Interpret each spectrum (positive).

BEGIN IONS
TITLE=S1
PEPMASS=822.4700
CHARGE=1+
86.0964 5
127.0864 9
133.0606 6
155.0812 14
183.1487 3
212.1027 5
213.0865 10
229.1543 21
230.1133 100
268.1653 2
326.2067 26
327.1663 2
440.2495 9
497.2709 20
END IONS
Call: No confident match or formula. It comes off at 1.6 min.

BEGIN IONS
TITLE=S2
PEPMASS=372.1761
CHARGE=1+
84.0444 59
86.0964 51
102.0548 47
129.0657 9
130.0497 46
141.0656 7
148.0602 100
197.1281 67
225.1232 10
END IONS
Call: C16H26N3O7+; most likely C16H25N3O7 as [M+H]+. No structure assigned. Class: Polypeptides. It comes off at 1.7 min.
Structure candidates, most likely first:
- CC(C)CC(NC(=O)C1CCC(=O)N1)C(=O)NC(CCC(=O)O)C(=O)O as [M+H]+ (in silico): 15%
- Glu-Leu-Glu, CC(C)CC(NC(=O)C(N)CCC(=O)O)C(=O)NC(CCC(=O)O)C(=O)O as [M+H-H2O]+: 10%
- not listed: 75%

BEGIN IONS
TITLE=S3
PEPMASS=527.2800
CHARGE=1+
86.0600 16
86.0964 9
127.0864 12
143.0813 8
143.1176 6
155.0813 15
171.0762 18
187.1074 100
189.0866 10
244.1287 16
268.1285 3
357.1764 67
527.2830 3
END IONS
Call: C23H39N6O8+; most likely C23H38N6O8 as [M+H]+. No structure assigned. It comes off at 1.6 min.
Structure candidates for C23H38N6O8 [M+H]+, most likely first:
- CC(C)CC(NC(=O)CN)C(=O)N1CC(O)CC1C(=O)NCC(=O)N1CCCC1C(=O)NC(C)C(=O)O (in silico): 8%
- CCC(C)C(NC(=O)CN)C(=O)N1CC(O)CC1C(=O)NCC(=O)N1CCCC1C(=O)NC(C)C(=O)O (in silico): 4%
- not listed: 88%

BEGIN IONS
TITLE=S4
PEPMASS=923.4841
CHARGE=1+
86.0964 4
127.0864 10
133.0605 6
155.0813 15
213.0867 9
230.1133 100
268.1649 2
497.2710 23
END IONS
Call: Unassigned. It comes off at 1.6 min.

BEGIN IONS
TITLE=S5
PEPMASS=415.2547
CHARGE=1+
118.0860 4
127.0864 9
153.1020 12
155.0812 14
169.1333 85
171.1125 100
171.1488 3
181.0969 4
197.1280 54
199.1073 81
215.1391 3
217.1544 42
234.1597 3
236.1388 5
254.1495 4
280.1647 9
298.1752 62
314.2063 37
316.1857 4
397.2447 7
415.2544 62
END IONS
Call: C19H35N4O6+; most likely C19H34N4O6 as [M+H]+. No structure assigned. Class: Polypeptides. It comes off at 1.6 min.
Structure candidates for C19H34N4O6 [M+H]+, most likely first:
- CC(C)C(NC(=O)C(NC(=O)C1CCCN1C(=O)C(N)C(C)O)C(C)C)C(=O)O (in silico): 18%
- not listed: 82%

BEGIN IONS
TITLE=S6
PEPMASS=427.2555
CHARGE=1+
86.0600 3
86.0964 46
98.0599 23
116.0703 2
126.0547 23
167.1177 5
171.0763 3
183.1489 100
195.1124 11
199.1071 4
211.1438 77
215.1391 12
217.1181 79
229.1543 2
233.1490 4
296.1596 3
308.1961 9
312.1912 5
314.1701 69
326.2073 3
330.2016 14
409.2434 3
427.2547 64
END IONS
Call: C20H35N4O6+; most likely C20H34N4O6 as [M+H]+. No structure assigned. It comes off at 1.5 min.
Structure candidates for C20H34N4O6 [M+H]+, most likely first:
- CC(C)CC(N)C(=O)N1CCCC1C(=O)N1CCCC1C(=O)NC(C(=O)O)C(C)O (in silico): 12%
- CCC(C)C(N)C(=O)N1CCCC1C(=O)N1CCCC1C(=O)NC(C(=O)O)C(C)O (in silico): 8%
- not listed: 80%

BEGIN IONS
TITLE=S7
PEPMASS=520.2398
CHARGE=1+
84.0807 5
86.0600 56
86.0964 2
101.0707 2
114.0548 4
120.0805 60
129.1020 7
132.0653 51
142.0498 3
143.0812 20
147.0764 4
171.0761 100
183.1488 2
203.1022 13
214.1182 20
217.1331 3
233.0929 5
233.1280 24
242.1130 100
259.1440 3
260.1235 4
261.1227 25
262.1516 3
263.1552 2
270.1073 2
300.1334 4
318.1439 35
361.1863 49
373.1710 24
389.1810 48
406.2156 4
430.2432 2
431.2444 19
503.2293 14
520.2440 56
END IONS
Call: C24H34N5O8+; most likely C24H33N5O8 as [M+H]+. No structure assigned. Class: Carboxylic acids and derivatives. It comes off at 1.6 min.
Structure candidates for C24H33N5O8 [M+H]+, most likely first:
- CC(NC(=O)CNC(=O)C1CC(O)CN1C(=O)C(N)Cc1ccccc1)C(=O)N1CC(O)CC1C(=O)O (in silico): 16%
- not listed: 84%

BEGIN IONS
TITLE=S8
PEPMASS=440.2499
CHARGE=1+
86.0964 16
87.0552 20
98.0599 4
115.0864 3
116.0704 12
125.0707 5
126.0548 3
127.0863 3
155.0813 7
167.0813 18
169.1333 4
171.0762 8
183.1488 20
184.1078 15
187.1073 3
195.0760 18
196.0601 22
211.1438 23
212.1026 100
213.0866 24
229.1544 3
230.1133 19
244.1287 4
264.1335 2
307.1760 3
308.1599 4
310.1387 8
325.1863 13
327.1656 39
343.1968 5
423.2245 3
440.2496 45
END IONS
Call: C20H34N5O6+; most likely C20H33N5O6 as [M+H]+. No structure assigned. It comes off at 1.6 min.
Structure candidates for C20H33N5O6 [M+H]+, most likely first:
- CC(C)CC(N)C(=O)N1CCCC1C(=O)NC(CC(N)=O)C(=O)N1CCCC1C(=O)O (in silico): 6%
- CCC(C)C(N)C(=O)N1CCCC1C(=O)NC(CC(N)=O)C(=O)N1CCCC1C(=O)O (in silico): 4%
- not listed: 90%

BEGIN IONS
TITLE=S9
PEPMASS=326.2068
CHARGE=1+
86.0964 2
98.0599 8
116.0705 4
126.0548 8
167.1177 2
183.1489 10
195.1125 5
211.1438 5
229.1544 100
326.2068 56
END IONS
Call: The ion is C16H28N3O4+. Class: Polypeptides. It comes off at 1.7 min.

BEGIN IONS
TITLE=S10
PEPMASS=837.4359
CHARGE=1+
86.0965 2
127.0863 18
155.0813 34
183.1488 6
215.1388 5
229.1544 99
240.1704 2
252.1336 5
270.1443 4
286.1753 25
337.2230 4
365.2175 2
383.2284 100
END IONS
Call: No confident match or formula. It comes off at 1.7 min.

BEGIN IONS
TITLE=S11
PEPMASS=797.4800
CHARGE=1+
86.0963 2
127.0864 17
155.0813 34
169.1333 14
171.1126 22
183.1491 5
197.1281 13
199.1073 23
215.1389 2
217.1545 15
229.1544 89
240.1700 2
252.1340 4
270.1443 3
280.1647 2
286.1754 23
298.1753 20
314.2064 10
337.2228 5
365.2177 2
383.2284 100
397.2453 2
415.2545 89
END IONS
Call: Unknown. It comes off at 1.7 min.

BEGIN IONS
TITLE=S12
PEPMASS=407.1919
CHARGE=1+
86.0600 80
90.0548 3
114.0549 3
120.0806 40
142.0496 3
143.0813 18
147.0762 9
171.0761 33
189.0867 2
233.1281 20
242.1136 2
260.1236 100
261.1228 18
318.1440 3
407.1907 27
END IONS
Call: C19H27N4O6+; most likely C19H26N4O6 as [M+H]+. No structure assigned. Class: Carboxylic acids and derivatives. It comes off at 1.6 min.
Structure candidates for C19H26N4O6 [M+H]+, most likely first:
- CC(NC(=O)CNC(=O)C1CC(O)CN1C(=O)C(N)Cc1ccccc1)C(=O)O (in silico): 20%
- not listed: 80%

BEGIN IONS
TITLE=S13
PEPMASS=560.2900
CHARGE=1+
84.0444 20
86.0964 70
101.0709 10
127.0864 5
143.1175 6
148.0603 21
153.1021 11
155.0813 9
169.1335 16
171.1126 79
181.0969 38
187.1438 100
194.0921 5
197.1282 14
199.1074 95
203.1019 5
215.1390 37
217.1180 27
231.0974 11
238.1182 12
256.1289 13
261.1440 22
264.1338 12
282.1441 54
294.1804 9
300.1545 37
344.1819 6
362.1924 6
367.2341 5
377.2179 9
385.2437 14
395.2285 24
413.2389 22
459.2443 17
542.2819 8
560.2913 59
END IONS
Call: C24H42N5O10+; most likely C24H41N5O10 as [M+H]+. No structure assigned. Class: Polypeptides. It comes off at 1.7 min.

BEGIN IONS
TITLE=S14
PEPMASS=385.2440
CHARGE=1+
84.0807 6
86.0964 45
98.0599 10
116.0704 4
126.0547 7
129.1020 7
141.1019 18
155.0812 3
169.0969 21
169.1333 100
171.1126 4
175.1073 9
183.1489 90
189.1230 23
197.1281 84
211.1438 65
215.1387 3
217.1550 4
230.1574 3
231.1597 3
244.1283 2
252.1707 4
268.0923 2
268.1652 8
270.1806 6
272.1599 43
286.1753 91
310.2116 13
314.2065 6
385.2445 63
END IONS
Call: C18H33N4O5+; most likely C18H32N4O5 as [M+H]+. No structure assigned. Class: Polypeptides. It comes off at 1.6 min.
Structure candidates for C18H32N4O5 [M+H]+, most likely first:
- CC(C)CC(NC(=O)C1CCCN1C(=O)C(N)C(C)C)C(=O)NCC(=O)O (in silico): 15%
- CCC(C)C(NC(=O)C1CCCN1C(=O)C(N)C(C)C)C(=O)NCC(=O)O (in silico): 4%
- not listed: 81%

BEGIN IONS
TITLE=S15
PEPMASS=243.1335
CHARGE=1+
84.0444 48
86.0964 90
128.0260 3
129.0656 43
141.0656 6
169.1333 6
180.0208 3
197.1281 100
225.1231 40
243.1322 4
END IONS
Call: The ion is C11H19N2O4+. Class: Carboxylic acids and derivatives. Possibly formed in the source. It comes off at 1.7 min.

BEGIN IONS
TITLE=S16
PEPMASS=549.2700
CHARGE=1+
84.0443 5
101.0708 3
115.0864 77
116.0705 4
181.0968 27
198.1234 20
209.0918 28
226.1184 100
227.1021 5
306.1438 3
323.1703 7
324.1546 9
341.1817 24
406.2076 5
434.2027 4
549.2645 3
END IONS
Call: C25H37N6O8+; most likely C25H36N6O8 as [M+H]+. No structure assigned. Class: Polypeptides. It comes off at 1.7 min.
Structure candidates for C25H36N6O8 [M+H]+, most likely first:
- NC(=O)CCC(NC(=O)C1CCCN1C(=O)C1CCCN1C(=O)C1CCC(=O)N1)C(=O)N1CCCC1C(=O)O (in silico): 22%
- not listed: 78%

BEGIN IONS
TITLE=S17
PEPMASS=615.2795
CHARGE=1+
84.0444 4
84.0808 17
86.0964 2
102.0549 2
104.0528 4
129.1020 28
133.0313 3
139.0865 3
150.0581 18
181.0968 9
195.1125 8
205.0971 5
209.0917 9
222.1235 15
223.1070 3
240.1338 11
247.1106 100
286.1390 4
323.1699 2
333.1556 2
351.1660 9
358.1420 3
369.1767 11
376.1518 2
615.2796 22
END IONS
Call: C26H43N6O9S+; most likely C26H42N6O9S as [M+H]+. No structure assigned. It comes off at 1.5 min.
Structure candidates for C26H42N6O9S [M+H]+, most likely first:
- CSCCC(NC(=O)C1CCCN1C(=O)C(CCC(=O)O)NC(=O)C(CCCCN)NC(=O)C1CCC(=O)N1)C(=O)O (in silico): 23%
- not listed: 77%

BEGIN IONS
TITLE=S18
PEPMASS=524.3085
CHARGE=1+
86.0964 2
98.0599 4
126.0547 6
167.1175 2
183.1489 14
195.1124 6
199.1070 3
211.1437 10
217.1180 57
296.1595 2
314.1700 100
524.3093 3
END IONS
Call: C25H42N5O7+; most likely C25H41N5O7 as [M+H]+. No structure assigned. It comes off at 1.7 min.
Structure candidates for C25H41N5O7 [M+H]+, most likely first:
- CCC(C)C(NC(=O)C1CCCN1)C(=O)N1CCCC1C(=O)N1CCCC1C(=O)NC(C(=O)O)C(C)O (in silico): 16%
- CC(C)CC(NC(=O)C1CCCN1)C(=O)N1CCCC1C(=O)N1CCCC1C(=O)NC(C(=O)O)C(C)O (in silico): 8%
- not listed: 76%

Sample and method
Organism: Pseudomonas
Mass spectrometer: Q Exactive
Study design: Bioactivity-guided fractionation of a crude Pseudomonas extract. The extract was separated by solid-phase extraction steps and numbered fractions, which were analysed by LC-MS/MS.
Preparation in this study: Crude Pseudomonas extract fractionated by SPE (20-100%) and numbered chromatographic fractions; LC-MS/MS on a Q Exactive.
Project: Fractions Pseudomonas
Keywords: Bioactivity guided fractionation
MassIVE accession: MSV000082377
